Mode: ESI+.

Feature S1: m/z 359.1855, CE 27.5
81.071 = 57 C6H9+, 91.055 = 79 C7H7+, 105.070 = 80 C8H9+,
107.050 = 87 C7H7O+, 121.065 = 74 C8H9O+, 122.037 = 90,
131.049 = 91 C9H7O+, 133.065 = 240 C9H9O+, 137.060 = 999 C8H9O2+,
146.072 = 64, 147.081 = 81 C10H11O+, 151.075 = 860 C9H11O2+,
163.076 = 96 C10H11O2+, 165.091 = 67 C10H13O2+, 177.091 = 296 C11H13O2+,
189.091 = 49 C12H13O2+, 309.148 = 51 C20H21O3+ (CH6O2 lost), 326.151 = 92
Annotation: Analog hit: Secoisolariciresinol | COc1cc(CC(CO)C(CO)Cc2ccc(O)c(OC)c2)ccc1O | [M+H-H2O]+ | delta +14.0157 | +CH2. 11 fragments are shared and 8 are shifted. That gives C21H27O5+. The link is tentative.

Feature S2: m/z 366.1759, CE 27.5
55.019 = 74 C3H3O+, 69.034 = 341 C4H5O+, 71.050 = 53 C4H7O+,
73.029 = 70 C3H5O2+, 81.034 = 227 C5H5O+, 85.029 = 999 C4H5O2+,
87.008 = 404 C3H3O3+, 97.029 = 306 C5H5O2+, 99.045 = 125 C5H7O2+,
105.019 = 684 C3H5O4+, 109.029 = 280 C6H5O2+, 127.039 = 702 C6H7O3+,
136.062 = 161, 145.050 = 371 C6H9O4+, 159.029 = 139 C6H7O5+,
231.050 = 220, 249.061 = 73 C9H13O8+, 295.118 = 55 C15H19O6+ (H9NO3 lost)
Annotation: C15H28NO9+; most likely C15H24O9 as [M+NH4]+. No structure assigned.
Structure candidates for C15H24O9 [M+NH4]+, most likely first: 43% CCC=CCCOC1OC(COC(=O)CC(=O)O)C(O)C(O)C1O; 57% not listed

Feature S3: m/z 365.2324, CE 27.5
67.055 = 344 C5H7+, 69.034 = 347 C4H5O+, 69.071 = 359 C5H9+,
81.034 = 534 C5H5O+, 81.071 = 740 C6H9+, 93.071 = 420 C7H9+,
95.086 = 966 C7H11+, 105.070 = 399 C8H9+, 107.086 = 565 C8H11+,
109.102 = 567 C8H13+, 119.086 = 591 C9H11+, 121.101 = 452 C9H13+,
133.101 = 360 C10H13+, 145.101 = 316 C11H13+, 159.117 = 377 C12H15+,
329.211 = 424 C21H29O3+ (2 H2O lost), 347.222 = 659 C21H31O4+ (H2O lost), 365.233 = 999 precursor
Annotation: The ion is C21H33O5+.

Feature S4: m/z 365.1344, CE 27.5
175.087 = 39 C10H11N2O+, 176.071 = 74 C10H10NO2+, 199.087 = 59 C12H11N2O+,
203.082 = 167 C11H11N2O2+, 217.098 = 124 C12H13N2O2+, 227.081 = 108 C13H11N2O2+,
235.108 = 41 C12H15N2O3+, 241.098 = 65 C14H13N2O2+, 242.081 = 39 C14H12NO3+,
245.092 = 382 C13H13N2O3+, 259.108 = 108 C14H15N2O3+, 263.103 = 234 C13H15N2O4+,
287.103 = 154 C15H15N2O4+ (C2H6O3 lost), 291.098 = 60 C14H15N2O5+ (C3H6O2 lost), 305.113 = 650 C15H17N2O5+ (C2H4O2 lost),
323.124 = 174 C15H19N2O6+ (C2H2O lost), 333.108 = 135 C16H17N2O6+ (CH4O lost), 365.134 = 999 precursor
Annotation: C17H21N2O7+; most likely C17H20N2O7 as [M+H]+. No structure assigned.

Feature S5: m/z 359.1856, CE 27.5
91.055 = 75 C7H7+, 105.070 = 69 C8H9+, 107.050 = 81 C7H7O+,
121.065 = 78 C8H9O+, 122.037 = 79, 131.049 = 66 C9H7O+,
133.065 = 244 C9H9O+, 136.052 = 54, 137.060 = 999 C8H9O2+,
146.073 = 60, 147.081 = 80 C10H11O+, 151.076 = 816 C9H11O2+,
163.076 = 82 C10H11O2+, 165.091 = 72 C10H13O2+, 177.091 = 311 C11H13O2+,
245.158 = 79, 309.149 = 54 C20H21O3+ (CH6O2 lost), 326.151 = 85
Annotation: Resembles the [M+H-H2O]+ spectrum of Secoisolariciresinol (COc1cc(CC(CO)C(CO)Cc2ccc(O)c(OC)c2)ccc1O, m/z 345.1697); the precursor differs by +CH2. (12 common, 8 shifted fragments) That gives C21H27O5+. The link is tentative.

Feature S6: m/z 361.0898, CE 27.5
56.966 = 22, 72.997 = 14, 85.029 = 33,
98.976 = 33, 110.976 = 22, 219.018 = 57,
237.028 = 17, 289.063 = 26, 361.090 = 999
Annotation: No annotation.

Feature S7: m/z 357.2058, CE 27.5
81.071 = 110 C6H9+, 93.071 = 172 C7H9+, 107.086 = 111 C8H11+,
119.086 = 123 C9H11+, 121.065 = 182 C8H9O+, 145.102 = 126 C11H13+,
157.101 = 104 C12H13+, 159.080 = 96 C11H11O+, 173.097 = 160 C12H13O+,
199.112 = 129 C14H15O+, 201.091 = 101 C13H13O2+, 213.128 = 121 C15H17O+,
225.128 = 112 C16H17O+, 231.138 = 122 C15H19O2+, 243.138 = 485 C16H19O2+,
321.185 = 212 C22H25O2+ (2 H2O lost), 339.196 = 170 C22H27O3+ (H2O lost), 357.207 = 999 precursor
Annotation: The ion is C22H29O4+.

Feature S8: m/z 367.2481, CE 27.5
81.071 = 135 C6H9+, 91.055 = 107 C7H7+, 93.071 = 116 C7H9+,
95.086 = 81 C7H11+, 105.070 = 121 C8H9+, 107.086 = 91 C8H11+,
109.065 = 292 C7H9O+, 119.086 = 105 C9H11+, 131.086 = 132 C10H11+,
135.081 = 77 C9H11O+, 145.101 = 101 C11H13+, 159.117 = 84 C12H15+,
269.190 = 149 C19H25O+ (C2H10O4 lost), 287.201 = 999 C19H27O2+ (C2H8O3 lost), 295.206 = 84 C21H27O+ (H8O4 lost),
305.211 = 553 C19H29O3+ (C2H6O2 lost), 313.216 = 121 C21H29O2+ (3 H2O lost), 331.226 = 144
Annotation: C21H35O5+; most likely C21H34O5 as [M+H]+. No structure assigned.
Structure candidates for C21H34O5 [M+H]+, most likely first: 16% Cortolone, CC12CCC(O)CC1CCC1C2C(=O)CC2(C)C1CCC2(O)C(O)CO; 6% CC(O)C1(O)C(O)CC2C3CC(=O)C4CC(O)CCC4(C)C3CCC21C; 78% not listed

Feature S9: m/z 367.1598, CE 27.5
55.019 = 51 C3H3O+, 57.034 = 74 C3H5O+, 61.029 = 77 C2H5O2+,
69.034 = 438 C4H5O+, 81.034 = 184 C5H5O+, 81.071 = 49 C6H9+,
85.029 = 999 C4H5O2+, 87.008 = 564 C3H3O3+, 93.071 = 67 C7H9+,
97.029 = 290 C5H5O2+, 99.045 = 93 C5H7O2+, 105.019 = 691 C3H5O4+,
109.029 = 221 C6H5O2+, 127.039 = 584 C6H7O3+, 145.050 = 177 C6H9O4+,
231.050 = 119, 269.190 = 73, 287.201 = 82
Annotation: C15H27O10+; most likely C15H26O10 as [M+H]+. No structure assigned.
Structure candidates for C15H26O10 [M+H]+, most likely first: 15% CCCCOCCOC1OC(COC(=O)CC(=O)O)C(O)C(O)C1O (in silico); 85% not listed

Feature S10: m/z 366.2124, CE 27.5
60.045 = 326, 69.071 = 84 C5H9+, 71.050 = 93 C4H7O+,
81.071 = 124 C6H9+, 85.065 = 690 C5H9O+, 93.070 = 151 C7H9+,
97.102 = 211 C7H13+, 107.086 = 95 C8H11+, 111.081 = 110 C7H11O+,
113.060 = 405 C6H9O2+, 125.096 = 535 C8H13O+, 143.107 = 263 C8H15O2+,
151.112 = 112 C10H15O+, 169.122 = 999 C10H17O2+, 187.133 = 253 C10H19O3+,
287.201 = 152, 330.265 = 85, 348.278 = 131
Annotation: The ion is C16H32NO8+.

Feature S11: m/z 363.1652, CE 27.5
53.040 = 51 C4H5+, 57.071 = 30, 69.034 = 180 C4H5O+,
71.050 = 68 C4H7O+, 81.034 = 268 C5H5O+, 85.029 = 566 C4H5O2+,
97.029 = 42 C5H5O2+, 99.045 = 259 C5H7O2+, 103.040 = 527 C4H7O3+,
109.029 = 218 C6H5O2+, 127.039 = 999 C6H7O3+, 145.050 = 124 C6H9O4+,
152.071 = 28, 167.070 = 40 C9H11O3+, 182.081 = 58,
187.060 = 66 C8H11O5+, 253.071 = 38, 271.082 = 30
Annotation: The ion is C16H27O9+.

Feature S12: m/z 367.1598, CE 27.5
55.019 = 51 C3H3O+, 57.034 = 74 C3H5O+, 61.029 = 77 C2H5O2+,
69.034 = 438 C4H5O+, 81.034 = 184 C5H5O+, 81.071 = 49 C6H9+,
85.029 = 999 C4H5O2+, 87.008 = 564 C3H3O3+, 93.071 = 67 C7H9+,
97.029 = 290 C5H5O2+, 99.045 = 93 C5H7O2+, 105.019 = 691 C3H5O4+,
109.029 = 221 C6H5O2+, 127.039 = 584 C6H7O3+, 145.050 = 177 C6H9O4+,
231.050 = 119, 269.190 = 73, 287.201 = 82
Annotation: C15H27O10+; most likely C15H26O10 as [M+H]+. No structure assigned.
Structure candidates for C15H26O10 [M+H]+, most likely first: 15% CCCCOCCOC1OC(COC(=O)CC(=O)O)C(O)C(O)C1O (in silico); 85% not listed

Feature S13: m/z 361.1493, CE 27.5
55.055 = 67 C4H7+, 69.034 = 78 C4H5O+, 69.975 = 43,
73.066 = 183 C4H9O+, 79.055 = 83 C6H7+, 81.034 = 60 C5H5O+,
85.029 = 73 C4H5O2+, 91.055 = 44 C7H7+, 93.070 = 152 C7H9+,
101.060 = 170 C5H9O2+, 121.065 = 207 C8H9O+, 123.080 = 100 C8H11O+,
127.039 = 80 C6H7O3+, 139.075 = 148 C8H11O2+, 149.060 = 97 C9H9O2+,
167.070 = 999 C9H11O3+, 199.097 = 315 C10H15O4+, 259.118 = 86 C12H19O6+
Annotation: C16H25O9+; most likely C16H24O9 as [M+H]+. No structure assigned.
Structure candidates for C16H24O9 [M+H]+, most likely first: 13% COC(=O)C1=COC(OC2OC(CO)C(O)C(O)C2O)C2CCCC12 (in silico); 87% not listed

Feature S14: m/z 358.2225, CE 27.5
55.055 = 61 C4H7+, 69.071 = 129 C5H9+, 83.050 = 65 C5H7O+,
84.045 = 69 C4H6NO+, 86.061 = 154 C4H8NO+, 86.097 = 200 C5H12N+,
96.081 = 61 C6H10N+, 98.097 = 80 C6H12N+, 111.045 = 64 C6H7O2+,
116.107 = 293 C6H14NO+, 137.060 = 51 C8H9O2+, 142.087 = 154 C7H12NO2+,
164.107 = 51 C10H14NO+, 199.181 = 70, 208.133 = 68 C12H18NO2+,
226.144 = 264 C12H20NO3+, 230.175 = 61 C12H24NO3+, 244.155 = 999 C12H22NO4+
Annotation: C18H32NO6+; most likely C18H31NO6 as [M+H]+. No structure assigned.

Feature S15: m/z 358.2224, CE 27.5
55.055 = 63 C4H7+, 69.071 = 219 C5H9+, 83.050 = 68 C5H7O+,
86.061 = 190 C4H8NO+, 86.097 = 191 C5H12N+, 96.081 = 72 C6H10N+,
98.097 = 90 C6H12N+, 111.045 = 93 C6H7O2+, 116.107 = 243 C6H14NO+,
142.086 = 121 C7H12NO2+, 164.107 = 57 C10H14NO+, 199.180 = 66,
208.134 = 61 C12H18NO2+, 212.164 = 87 C12H22NO2+, 226.144 = 268 C12H20NO3+,
244.155 = 999 C12H22NO4+, 340.212 = 139 C18H30NO5+ (H2O lost), 358.223 = 73 precursor
Annotation: C18H32NO6+; most likely C18H31NO6 as [M+H]+. No structure assigned.

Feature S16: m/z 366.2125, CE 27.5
67.055 = 65 C5H7+, 69.071 = 77 C5H9+, 71.050 = 122 C4H7O+,
79.055 = 102 C6H7+, 81.071 = 631 C6H9+, 85.029 = 62 C4H5O2+,
93.070 = 55 C7H9+, 107.086 = 98 C8H11+, 109.102 = 149 C8H13+,
113.060 = 127 C6H9O2+, 123.117 = 87 C9H15+, 125.097 = 76 C8H13O+,
133.102 = 65 C10H13+, 143.107 = 189 C8H15O2+, 151.112 = 122 C10H15O+,
169.123 = 999 C10H17O2+, 187.133 = 128 C10H19O3+, 306.117 = 86
Annotation: C16H32NO8+; most likely C16H28O8 as [M+NH4]+. No structure assigned.

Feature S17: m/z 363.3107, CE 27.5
55.055 = 285 C4H7+, 67.055 = 371 C5H7+, 69.071 = 578 C5H9+,
81.071 = 999 C6H9+, 83.086 = 374 C6H11+, 85.066 = 297 C5H9O+,
93.071 = 460 C7H9+, 95.086 = 795 C7H11+, 105.070 = 305 C8H9+,
107.086 = 460 C8H11+, 109.102 = 661 C8H13+, 119.086 = 254 C9H11+,
121.101 = 297 C9H13+, 123.117 = 362 C9H15+, 149.132 = 279 C11H17+,
217.195 = 338, 235.206 = 363, 253.217 = 322
Annotation: C20H43O5+; most likely C20H42O5 as [M+H]+. No structure assigned.

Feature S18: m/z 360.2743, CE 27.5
55.055 = 493 C4H7+, 67.055 = 592 C5H7+, 69.071 = 365 C5H9+,
71.050 = 939 C4H7O+, 79.055 = 764 C6H7+, 81.071 = 470 C6H9+,
93.071 = 827 C7H9+, 95.086 = 281 C7H11+, 107.086 = 505 C8H11+,
109.102 = 539 C8H13+, 121.101 = 730 C9H13+, 125.096 = 335 C8H13O+,
153.127 = 592 C10H17O+, 155.107 = 326 C9H15O2+, 173.117 = 999 C9H17O3+,
189.112 = 308 C9H17O4+, 227.165 = 691 C13H23O3+, 275.201 = 672 C18H27O2+ (CH11NO3 lost)
Annotation: C19H38NO5+; most likely C19H34O5 as [M+NH4]+. No structure assigned. Likely class: Fatty Acyls.

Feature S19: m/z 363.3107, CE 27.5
55.055 = 285 C4H7+, 67.055 = 371 C5H7+, 69.071 = 578 C5H9+,
81.071 = 999 C6H9+, 83.086 = 374 C6H11+, 85.066 = 297 C5H9O+,
93.071 = 460 C7H9+, 95.086 = 795 C7H11+, 105.070 = 305 C8H9+,
107.086 = 460 C8H11+, 109.102 = 661 C8H13+, 119.086 = 254 C9H11+,
121.101 = 297 C9H13+, 123.117 = 362 C9H15+, 149.132 = 279 C11H17+,
217.195 = 338, 235.206 = 363, 253.217 = 322
Annotation: C20H43O5+; most likely C20H42O5 as [M+H]+. No structure assigned.

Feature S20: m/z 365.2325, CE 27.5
55.055 = 415 C4H7+, 67.055 = 525 C5H7+, 79.055 = 619 C6H7+,
81.071 = 606 C6H9+, 91.055 = 999 C7H7+, 93.071 = 598 C7H9+,
95.086 = 405 C7H11+, 105.070 = 736 C8H9+, 107.086 = 291 C8H11+,
117.070 = 444 C9H9+, 119.086 = 418 C9H11+, 129.070 = 260 C10H9+,
131.086 = 971 C10H11+, 143.086 = 957 C11H11+, 145.101 = 920 C11H13+,
157.102 = 256 C12H13+, 273.185 = 565 C18H25O2+ (C3H8O3 lost), 347.222 = 465 C21H31O4+ (H2O lost)
Annotation: The ion is C21H33O5+.

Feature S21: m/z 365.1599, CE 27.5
55.019 = 82 C3H3O+, 69.034 = 192 C4H5O+, 73.029 = 75 C3H5O2+,
81.034 = 228 C5H5O+, 81.071 = 202 C6H9+, 83.050 = 57 C5H7O+,
95.050 = 181 C6H7O+, 97.029 = 217 C5H5O2+, 99.045 = 61 C5H7O2+,
101.024 = 186 C4H5O3+, 109.029 = 469 C6H5O2+, 109.065 = 231 C7H9O+,
127.039 = 362 C6H7O3+, 137.060 = 86 C8H9O2+, 139.112 = 98 C9H15O+,
165.055 = 999 C9H9O3+, 221.117 = 256 C13H17O3+, 239.128 = 61 C13H19O4+
Annotation: Ion C19H25O7+; neutral C19H24O7, RDBE 8; structure open.

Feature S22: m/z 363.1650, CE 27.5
53.040 = 62 C4H5+, 57.034 = 17, 61.030 = 13,
69.034 = 188 C4H5O+, 71.050 = 76 C4H7O+, 81.034 = 304 C5H5O+,
85.029 = 585 C4H5O2+, 97.029 = 30, 99.045 = 261 C5H7O2+,
103.039 = 571 C4H7O3+, 109.029 = 216 C6H5O2+, 127.039 = 999 C6H7O3+,
145.050 = 150 C6H9O4+, 187.060 = 97 C8H11O5+, 228.188 = 14,
253.072 = 43, 261.134 = 17, 271.082 = 41
Annotation: The ion is C16H27O9+.

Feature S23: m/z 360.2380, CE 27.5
55.055 = 160 C4H7+, 81.071 = 197 C6H9+, 83.050 = 157 C5H7O+,
96.081 = 89 C6H10N+, 98.097 = 149 C6H12N+, 101.060 = 122 C5H9O2+,
111.045 = 178 C6H7O2+, 116.107 = 415 C6H14NO+, 155.071 = 115 C8H11O3+,
173.081 = 183 C8H13O4+, 196.170 = 123 C12H22NO+, 214.180 = 999 C12H24NO2+,
226.144 = 259 C12H20NO3+, 232.191 = 94 C12H26NO3+, 244.155 = 224 C12H22NO4+,
324.217 = 130 C18H30NO4+ (2 H2O lost), 342.228 = 553 C18H32NO5+ (H2O lost), 360.238 = 276 precursor
Annotation: C18H34NO6+; most likely C18H33NO6 as [M+H]+. No structure assigned.

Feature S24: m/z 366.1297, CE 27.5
57.034 = 36, 60.045 = 60 C2H6NO+, 69.034 = 93 C4H5O+,
71.050 = 34, 99.044 = 29, 133.076 = 89 C8H9N2+,
145.076 = 134 C9H9N2+, 163.087 = 146 C9H11N2O+, 175.087 = 37,
189.066 = 76 C10H9N2O2+, 207.077 = 999 C10H11N2O3+, 232.072 = 127 C11H10N3O3+,
279.134 = 71 C14H19N2O4+ (C2HNO3 lost), 305.114 = 30, 323.124 = 475 C15H19N2O6+ (HNCO lost),
348.119 = 54 C16H18N3O6+ (H2O lost), 348.275 = 27, 366.130 = 818 precursor
Annotation: C16H20N3O7+; most likely C16H19N3O7 as [M+H]+. No structure assigned.

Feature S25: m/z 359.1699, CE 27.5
69.034 = 44 C4H5O+, 69.071 = 39 C5H9+, 81.034 = 71 C5H5O+,
81.071 = 64 C6H9+, 91.055 = 37 C7H7+, 93.071 = 81 C7H9+,
95.050 = 52 C6H7O+, 105.070 = 60 C8H9+, 107.086 = 71 C8H11+,
109.065 = 105 C7H9O+, 109.102 = 105 C8H13+, 119.086 = 57 C9H11+,
133.101 = 132 C10H13+, 137.096 = 132 C9H13O+, 151.112 = 186 C10H15O+,
161.096 = 68 C11H13O+, 179.107 = 605 C11H15O2+, 197.117 = 999 C11H17O3+
Annotation: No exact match. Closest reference: icariside B5, CC1=CC(=O)CC(C)(C)C1(O)CCC(C)OC1OC(CO)C(O)C(O)C1O ([M+H]+ 389.2170), shifted by -30.0470 (-C2H6). 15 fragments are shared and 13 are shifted. Likely C17H26O8, observed as [M+H]+. The scaffold is a hypothesis.

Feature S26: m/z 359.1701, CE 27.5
67.055 = 32 C5H7+, 69.034 = 24 C4H5O+, 69.071 = 32 C5H9+,
81.071 = 87 C6H9+, 85.029 = 66 C4H5O2+, 95.050 = 197 C6H7O+,
95.086 = 83 C7H11+, 107.086 = 60 C8H11+, 109.065 = 27 C7H9O+,
109.102 = 137 C8H13+, 123.081 = 29 C8H11O+, 123.117 = 231 C9H15+,
133.101 = 63 C10H13+, 137.096 = 177 C9H13O+, 151.112 = 113 C10H15O+,
161.096 = 27 C11H13O+, 179.107 = 797 C11H15O2+, 197.117 = 999 C11H17O3+
Annotation: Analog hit: icariside B5 | CC1=CC(=O)CC(C)(C)C1(O)CCC(C)OC1OC(CO)C(O)C(O)C1O | [M+H]+ | delta -30.0470 | -C2H6. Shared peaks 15, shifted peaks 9. So [M+H]+ of C17H26O8. The link is tentative.

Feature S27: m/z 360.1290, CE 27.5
69.034 = 44 C4H5O+, 72.082 = 45, 84.045 = 195,
85.029 = 182 C4H5O2+, 86.097 = 69, 97.029 = 49 C5H5O2+,
103.040 = 26, 111.044 = 40 C6H7O2+, 117.034 = 56 C8H5O+,
127.039 = 38, 135.044 = 124 C8H7O2+, 145.029 = 104 C9H5O2+,
145.049 = 56 C6H9O4+, 163.039 = 999 C9H7O3+, 180.102 = 26,
181.050 = 472 C9H9O4+, 198.113 = 27, 360.129 = 121 precursor
Annotation: The ion is C15H22NO9+. Likely class: Organooxygen compounds.

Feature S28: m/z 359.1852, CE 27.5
57.034 = 91 C3H5O+, 91.055 = 75 C7H7+, 105.070 = 86 C8H9+,
107.050 = 61 C7H7O+, 111.081 = 112 C7H11O+, 121.065 = 58 C8H9O+,
122.037 = 96, 131.049 = 61 C9H7O+, 133.065 = 214 C9H9O+,
136.052 = 60, 137.060 = 999 C8H9O2+, 147.081 = 74 C10H11O+,
151.075 = 775 C9H11O2+, 163.076 = 83 C10H11O2+, 165.091 = 81 C10H13O2+,
177.091 = 250 C11H13O2+, 189.091 = 59 C12H13O2+, 326.151 = 80
Annotation: The ion is C21H27O5+.

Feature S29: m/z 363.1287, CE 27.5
57.034 = 159 C3H5O+, 69.034 = 423 C4H5O+, 71.050 = 134 C4H7O+,
75.045 = 147 C3H7O2+, 81.034 = 351 C5H5O+, 85.029 = 879 C4H5O2+,
95.050 = 157 C6H7O+, 97.029 = 263 C5H5O2+, 99.045 = 999 C5H7O2+,
103.039 = 699 C4H7O3+, 109.029 = 307 C6H5O2+, 127.039 = 864 C6H7O3+,
141.055 = 470 C7H9O3+, 145.050 = 260 C6H9O4+, 153.055 = 102 C8H9O3+,
183.065 = 282 C9H11O4+, 201.076 = 240 C9H13O5+, 243.086 = 349 C11H15O6+
Annotation: The ion is C15H23O10+.

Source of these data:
Organism listed for the study: Melia azedarach
Acquired on: Q Exactive
Project: Reference metabolome of Melia azedarach, several tissues, redundant spectra removed
